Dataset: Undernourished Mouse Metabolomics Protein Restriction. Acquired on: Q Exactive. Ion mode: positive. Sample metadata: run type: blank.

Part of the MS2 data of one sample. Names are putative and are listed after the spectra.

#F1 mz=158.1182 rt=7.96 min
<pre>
56.050, int 47.1 (C3H6N+)
69.070, int 20.0 (C5H9+)
70.065, int 10.5 (C4H8N+)
83.086, int 2.5
86.097, int 41.3 (C5H12N+)
102.055, int 25.2 (C4H8NO2+)
112.112, int 100.0 (C7H14N+)
130.123, int 7.1 (C7H16NO+)
158.118, int 15.1 (C8H16NO2+ (precursor))
</pre>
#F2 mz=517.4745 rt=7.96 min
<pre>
57.070, int 9.5 (C4H9+)
58.066, int 10.0 (C3H8N+)
67.055, int 5.9 (C5H7+)
69.070, int 3.8 (C5H9+)
77.034, int 3.5
81.070, int 42.0 (C6H9+)
84.081, int 16.6 (C5H10N+)
95.086, int 11.6 (C7H11+)
110.060, int 7.4 (C6H8NO+)
123.117, int 66.9 (C9H15+)
138.092, int 4.1 (C8H12NO+)
150.913, int 3.8
234.752, int 4.0
327.408, int 3.9
426.666, int 4.3
444.384, int 12.3 (C29H50NO2+)
517.474, int 100.0 (C33H61N2O2+ (precursor))
</pre>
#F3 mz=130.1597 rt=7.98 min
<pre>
57.070, int 6.7 (C4H9+)
74.024, int 5.0
74.097, int 8.8 (C4H12N+)
77.999, int 6.3
84.081, int 3.1
86.097, int 2.2 (C5H12N+)
87.004, int 40.8
88.112, int 53.3 (C5H14N+)
96.009, int 4.2
113.964, int 7.9
130.159, int 100.0 (C8H20N+ (precursor))
</pre>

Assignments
F1 (158.1182): Likely formula C8H15NO2 ([M+H]+, ion C8H16NO2+).
Candidates for C8H15NO2 [M+H]+, with the chance of each: 2-(ethenylamino)-4-methylpentanoic acid, C=CNC(CC(C)C)C(=O)O: 0.13; 2-methyl-4-(2-methylpropyl)-1,3-oxazolidin-5-one, CC(C)CC1NC(C)OC1=O: 0.04; other: 0.83
F2 (517.4745): Likely formula C33H60N2O2 ([M+H]+, ion C33H61N2O2+).
Candidates for C33H60N2O2 [M+H]+, with the chance of each: CCCCCCCCCCCCCCCCCCC=CC1CC(=O)N(C2CC(C)(C)NC(C)(C)C2)C1=O (in silico): 0.12; other: 0.88
F3 (130.1597): Ion formula C8H20N+; adduct and structure open. Likely class: Organonitrogen compounds. May be an in-source fragment.
